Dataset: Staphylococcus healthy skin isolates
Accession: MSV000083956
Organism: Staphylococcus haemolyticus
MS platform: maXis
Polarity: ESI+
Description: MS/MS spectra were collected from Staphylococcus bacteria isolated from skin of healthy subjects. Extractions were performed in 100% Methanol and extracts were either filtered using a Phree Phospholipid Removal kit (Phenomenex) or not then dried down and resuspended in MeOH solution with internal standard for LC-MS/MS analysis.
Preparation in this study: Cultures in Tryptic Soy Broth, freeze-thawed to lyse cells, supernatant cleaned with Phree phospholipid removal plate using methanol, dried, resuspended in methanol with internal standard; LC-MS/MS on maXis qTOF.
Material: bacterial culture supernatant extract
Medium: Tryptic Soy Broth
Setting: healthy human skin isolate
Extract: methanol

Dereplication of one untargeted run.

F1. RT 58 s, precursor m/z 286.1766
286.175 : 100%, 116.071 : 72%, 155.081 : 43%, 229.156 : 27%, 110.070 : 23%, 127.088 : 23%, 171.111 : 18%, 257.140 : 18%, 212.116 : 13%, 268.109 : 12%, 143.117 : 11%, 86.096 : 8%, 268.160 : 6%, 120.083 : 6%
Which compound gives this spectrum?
C13H24N3O4+; most likely C13H23N3O4 as [M+H]+. No structure assigned. Confidence 0.94.
Structure candidates for C13H23N3O4 [M+H]+, most likely first: Gly-Leu-Pro, CC(C)CC(NC(=O)CN)C(=O)N1CCCC1C(=O)O (16%); Gly-Ile-Pro, CCC(C)C(NC(=O)CN)C(=O)N1CCCC1C(=O)O (7%); other (77%)
Peak assignments: 286.175 C13H24N3O4+ precursor; 229.156 C11H21N2O3+ (loss of C2H3NO); 171.111 C8H15N2O2+; 155.081 C7H11N2O2+; 143.117 C7H15N2O+; 127.088 C6H11N2O+; 116.071 C5H10NO2+; 110.070 C5H8N3+; 86.096 C5H12N+

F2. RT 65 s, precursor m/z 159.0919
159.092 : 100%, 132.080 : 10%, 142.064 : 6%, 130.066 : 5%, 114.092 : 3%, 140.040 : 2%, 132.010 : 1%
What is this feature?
Composition C10H11N2+; not identified further. Confidence 1.00.
Peak assignments: 159.092 C10H11N2+ precursor; 142.064 C10H8N+ (loss of NH3); 132.080 C9H10N+ (loss of HCN); 130.066 C9H8N+ (loss of CH3N)

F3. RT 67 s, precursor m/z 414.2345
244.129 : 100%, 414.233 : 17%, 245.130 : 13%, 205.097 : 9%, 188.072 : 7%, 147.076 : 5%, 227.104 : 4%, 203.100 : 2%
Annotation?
C18H32N5O6+; most likely C18H31N5O6 as [M+H]+. No structure assigned. Confidence 0.98.
Structure candidates for C18H31N5O6 [M+H]+, most likely first: CC(N)C(=O)NC(C(=O)N1CCCC1C(=O)NC(CCC(N)=O)C(=O)O)C(C)C (in silico) (6%); CCC(C)C(NC(=O)CN)C(=O)N1CCCC1C(=O)NC(CCC(N)=O)C(=O)O (in silico) (6%); CC(C)CC(NC(=O)CN)C(=O)N1CCCC1C(=O)NC(CCC(N)=O)C(=O)O (in silico) (4%); other (84%)
Peak assignments: 414.233 C18H32N5O6+ precursor; 244.129 C10H18N3O4+; 205.097 C11H13N2O2+; 188.072 C11H10NO2+; 147.076 C5H11N2O3+

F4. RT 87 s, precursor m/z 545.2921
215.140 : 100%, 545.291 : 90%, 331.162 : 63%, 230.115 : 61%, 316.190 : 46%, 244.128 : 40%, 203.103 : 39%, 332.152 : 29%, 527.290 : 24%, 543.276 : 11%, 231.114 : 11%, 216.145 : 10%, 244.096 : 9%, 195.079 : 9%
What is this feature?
C23H41N6O9+; most likely C23H40N6O9 as [M+H]+. No structure assigned. Confidence 0.96.
Structure candidates for C23H40N6O9 [M+H]+, most likely first: CC(C)C(NC(=O)C1CCCN1C(=O)C(NC(=O)C(CCC(N)=O)NC(=O)C(N)C(C)O)C(C)O)C(=O)O (in silico) (11%); CCC(C)C(N)C(=O)NC(C(=O)NC(C(=O)NC(CC(N)=O)C(=O)N1CCCC1C(=O)O)C(C)O)C(C)O (9%); other (80%)
Peak assignments: 545.291 C23H41N6O9+ precursor; 331.162 C13H23N4O6+; 244.128 C10H18N3O4+; 244.096 C14H14NO3+; 215.140 C10H19N2O3+; 195.079 C14H11O+

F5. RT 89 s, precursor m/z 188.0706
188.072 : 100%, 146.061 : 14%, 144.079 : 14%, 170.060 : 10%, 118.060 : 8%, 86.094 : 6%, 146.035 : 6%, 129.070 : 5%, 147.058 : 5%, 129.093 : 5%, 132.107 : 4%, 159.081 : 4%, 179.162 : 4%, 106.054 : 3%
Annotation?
Composition C11H10NO2+; not identified further. Confidence 0.98.
Peak assignments: 188.072 C11H10NO2+ precursor; 170.060 C11H8NO+ (loss of H2O); 146.061 C9H8NO+ (loss of C2H2O); 144.079 C10H10N+ (loss of CO2); 129.070 C10H9+ (loss of CHNO2)

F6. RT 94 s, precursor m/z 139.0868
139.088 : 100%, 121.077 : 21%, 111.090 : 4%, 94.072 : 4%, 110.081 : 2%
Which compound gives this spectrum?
C7H11N2O+; most likely C7H10N2O as [M+H]+. No structure assigned. Confidence 0.90.
Structure candidates for C7H10N2O [M+H]+, most likely first: (5-cyclopropyl-1H-imidazol-2-yl)methanol, OCc1ncc(C2CC2)[nH]1 (14%); 4-methyl-3-prop-2-enyl-1,4-dihydropyrazol-5-one, C=CCC1=NNC(=O)C1C (9%); (2-cyclopropyl-1H-imidazol-5-yl)methanol, OCc1cnc(C2CC2)[nH]1 (6%); other (71%)
Peak assignments: 139.088 C7H11N2O+ precursor; 121.077 C7H9N2+ (loss of H2O)

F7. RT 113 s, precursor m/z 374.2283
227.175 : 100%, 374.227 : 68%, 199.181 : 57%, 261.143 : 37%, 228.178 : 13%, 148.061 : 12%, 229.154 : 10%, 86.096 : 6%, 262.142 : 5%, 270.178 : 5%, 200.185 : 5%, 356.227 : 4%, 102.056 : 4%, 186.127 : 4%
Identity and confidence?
C17H32N3O6+; most likely C17H31N3O6 as [M+H]+. No structure assigned. Confidence 0.96.
Structure candidates for C17H31N3O6 [M+H]+, most likely first: Ile-Ile-Glu, CCC(C)C(N)C(=O)NC(C(=O)NC(CCC(=O)O)C(=O)O)C(C)CC (6%); Leu-Ile-Glu, CCC(C)C(NC(=O)C(N)CC(C)C)C(=O)NC(CCC(=O)O)C(=O)O (4%); Leu-Leu-Glu, CC(C)CC(N)C(=O)NC(CC(C)C)C(=O)NC(CCC(=O)O)C(=O)O (3%); other (87%)
Peak assignments: 374.227 C17H32N3O6+ precursor; 270.178 C13H24N3O3+; 261.143 C11H21N2O5+; 229.154 C11H21N2O3+; 227.175 C12H23N2O2+; 199.181 C11H23N2O+; 148.061 C5H10NO4+; 86.096 C5H12N+

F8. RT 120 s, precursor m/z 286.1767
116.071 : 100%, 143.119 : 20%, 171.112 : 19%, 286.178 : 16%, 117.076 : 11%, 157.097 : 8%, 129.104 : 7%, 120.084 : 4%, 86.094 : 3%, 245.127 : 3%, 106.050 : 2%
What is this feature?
C13H24N3O4+; most likely C13H23N3O4 as [M+H]+. No structure assigned. Class: Carboxylic acids and derivatives. Confidence 0.94.
Structure candidates for C13H23N3O4 [M+H]+, most likely first: Gly-Leu-Pro, CC(C)CC(NC(=O)CN)C(=O)N1CCCC1C(=O)O (26%); Gly-Ile-Pro, CCC(C)C(NC(=O)CN)C(=O)N1CCCC1C(=O)O (11%); CC(C)CC(N)C(=O)NCC(=O)N1CCCC1C(=O)O (5%); other (58%)
Peak assignments: 286.178 C13H24N3O4+ precursor; 171.112 C8H15N2O2+; 157.097 C7H13N2O2+; 143.119 C7H15N2O+; 116.071 C5H10NO2+

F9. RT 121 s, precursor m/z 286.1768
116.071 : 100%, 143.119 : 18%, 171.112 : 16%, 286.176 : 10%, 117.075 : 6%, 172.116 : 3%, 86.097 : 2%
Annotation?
C13H24N3O4+; most likely C13H23N3O4 as [M+H]+. No structure assigned. Confidence 0.97.
Structure candidates for C13H23N3O4 [M+H]+, most likely first: Ala-Val-Pro, CC(N)C(=O)NC(C(=O)N1CCCC1C(=O)O)C(C)C (5%); CC(C)CC(N)C(=O)NCC(=O)N1CCCC1C(=O)O (5%); Gly-Leu-Pro, CC(C)CC(NC(=O)CN)C(=O)N1CCCC1C(=O)O (4%); other (86%)
Peak assignments: 286.176 C13H24N3O4+ precursor; 171.112 C8H15N2O2+; 143.119 C7H15N2O+; 116.071 C5H10NO2+

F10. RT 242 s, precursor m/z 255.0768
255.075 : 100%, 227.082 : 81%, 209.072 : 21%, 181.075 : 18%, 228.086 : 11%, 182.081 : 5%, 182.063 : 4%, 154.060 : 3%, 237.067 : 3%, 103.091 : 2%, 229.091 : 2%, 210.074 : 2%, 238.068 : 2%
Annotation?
C14H11N2O3+; most likely C14H10N2O3 as [M+H]+. No structure assigned. Confidence 0.99.
Structure candidates for C14H10N2O3 [M+H]+, most likely first: 9H-Pyrido(3,4-b)indole-3-carboxylic acid, 1-acetyl-, CC(=O)c1nc(C(=O)O)cc2c1[nH]c1ccccc12 (15%); O=C(O)c1cc2c([nH]c3ccccc32)c(C=CO)n1 (in silico) (10%); other (75%)
Peak assignments: 255.075 C14H11N2O3+ precursor; 227.082 C13H11N2O2+ (loss of CO); 209.072 C13H9N2O+ (loss of CH2O2); 181.075 C12H9N2+ (loss of C2H2O3)

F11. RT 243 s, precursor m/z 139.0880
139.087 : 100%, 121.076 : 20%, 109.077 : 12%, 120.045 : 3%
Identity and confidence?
C7H11N2O+; most likely C7H10N2O as [M+H]+. No structure assigned. Confidence 0.91.
Peak assignments: 139.087 C7H11N2O+ precursor; 121.076 C7H9N2+ (loss of H2O); 109.077 C6H9N2+ (loss of CH2O)

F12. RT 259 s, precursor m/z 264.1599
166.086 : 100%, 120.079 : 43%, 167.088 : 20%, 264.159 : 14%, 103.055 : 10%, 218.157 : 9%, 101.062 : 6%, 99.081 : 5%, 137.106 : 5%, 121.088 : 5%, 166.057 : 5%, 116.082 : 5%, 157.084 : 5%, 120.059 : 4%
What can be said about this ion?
[M+H]+ of C15H21NO3. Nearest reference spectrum Phe-C6:0, CCCCCC(=O)NC(Cc1ccccc1)C(=O)O; the fit is partial, so an isomer is as likely.
Peak assignments: 264.159 C15H22NO3+ precursor; 166.086 C9H12NO2+ (loss of C6H10O); 120.079 C8H10N+; 103.055 C8H7+; 99.081 C6H11O+

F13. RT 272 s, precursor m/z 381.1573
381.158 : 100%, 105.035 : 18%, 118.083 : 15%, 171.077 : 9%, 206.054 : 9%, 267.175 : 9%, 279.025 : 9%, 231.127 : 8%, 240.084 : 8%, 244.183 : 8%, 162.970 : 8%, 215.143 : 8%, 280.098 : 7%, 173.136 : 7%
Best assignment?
Unknown.

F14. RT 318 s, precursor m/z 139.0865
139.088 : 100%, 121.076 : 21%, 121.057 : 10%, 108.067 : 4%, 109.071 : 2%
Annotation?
C7H11N2O+; most likely C7H10N2O as [M+H]+. No structure assigned. Confidence 0.90.
Structure candidates for C7H10N2O [M+H]+, most likely first: 2-(2-methylidene-1H-pyrazin-3-yl)ethanol, C=C1NC=CN=C1CCO (28%); (5-ethenyl-1-methylimidazol-2-yl)methanol, C=Cc1cnc(CO)n1C (11%); 3-(2-methyl-1H-imidazol-5-yl)prop-2-en-1-ol, Cc1ncc(C=CCO)[nH]1 (9%); other (52%)
Peak assignments: 139.088 C7H11N2O+ precursor; 121.076 C7H9N2+ (loss of H2O)

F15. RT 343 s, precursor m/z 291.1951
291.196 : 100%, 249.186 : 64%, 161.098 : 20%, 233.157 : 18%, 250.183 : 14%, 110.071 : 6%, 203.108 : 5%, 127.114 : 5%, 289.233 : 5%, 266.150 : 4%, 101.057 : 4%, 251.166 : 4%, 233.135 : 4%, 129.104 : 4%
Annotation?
Composition C18H27O3+; not identified further. Confidence 0.94.
Structure candidates for C18H26O3 [M+H]+, most likely first: Octinoxate, CCCCC(CC)COC(=O)C=Cc1ccc(OC)cc1 (13%); other (87%)
Peak assignments: 291.196 C18H27O3+ precursor; 251.166 C15H23O3+ (loss of C3H4); 249.186 C16H25O2+ (loss of C2H2O); 203.108 C13H15O2+ (loss of C5H12O); 161.098 C11H13O+

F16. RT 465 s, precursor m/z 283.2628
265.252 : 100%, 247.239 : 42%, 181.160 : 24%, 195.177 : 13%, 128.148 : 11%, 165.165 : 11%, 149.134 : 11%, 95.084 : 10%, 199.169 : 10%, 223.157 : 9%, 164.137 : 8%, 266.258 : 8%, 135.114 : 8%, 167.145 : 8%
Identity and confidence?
Composition C18H35O2+; not identified further. Class: Fatty Acyls. Confidence 0.98.
Peak assignments: 265.252 C18H33O+ (loss of H2O); 199.169 C12H23O2+ (loss of C6H12); 181.160 C12H21O+; 165.165 C12H21+; 149.134 C11H17+; 95.084 C7H11+

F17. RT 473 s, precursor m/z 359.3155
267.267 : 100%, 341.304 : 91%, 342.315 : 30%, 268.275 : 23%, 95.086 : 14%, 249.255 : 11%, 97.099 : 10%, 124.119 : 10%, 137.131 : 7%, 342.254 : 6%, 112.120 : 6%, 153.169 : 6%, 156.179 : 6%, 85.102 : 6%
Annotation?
Composition C21H43O4+; not identified further. Confidence 1.00.
Peak assignments: 341.304 C21H41O3+ (loss of H2O); 267.267 C18H35O+ (loss of C3H8O3); 249.255 C18H33+; 137.131 C10H17+; 95.086 C7H11+; 85.102 C6H13+

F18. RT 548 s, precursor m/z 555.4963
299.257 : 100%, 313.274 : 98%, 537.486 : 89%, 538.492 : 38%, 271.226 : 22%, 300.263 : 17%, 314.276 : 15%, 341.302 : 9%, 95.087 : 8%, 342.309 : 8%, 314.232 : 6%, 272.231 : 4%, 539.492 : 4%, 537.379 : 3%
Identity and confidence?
C34H67O5+; most likely C34H66O5 as [M+H]+. No structure assigned. Confidence 0.99.
Peak assignments: 537.486 C34H65O4+ (loss of H2O); 341.302 C21H41O3+; 313.274 C19H37O3+; 299.257 C18H35O3+; 271.226 C16H31O3+; 95.087 C7H11+

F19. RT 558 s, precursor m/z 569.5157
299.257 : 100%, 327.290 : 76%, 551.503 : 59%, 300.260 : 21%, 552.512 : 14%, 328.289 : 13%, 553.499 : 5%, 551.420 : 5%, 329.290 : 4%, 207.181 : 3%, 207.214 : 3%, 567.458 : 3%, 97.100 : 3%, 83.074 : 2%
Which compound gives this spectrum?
Tentative composition C35H69O5+.
Peak assignments: 551.503 C35H67O4+ (loss of H2O); 327.290 C20H39O3+; 299.257 C18H35O3+
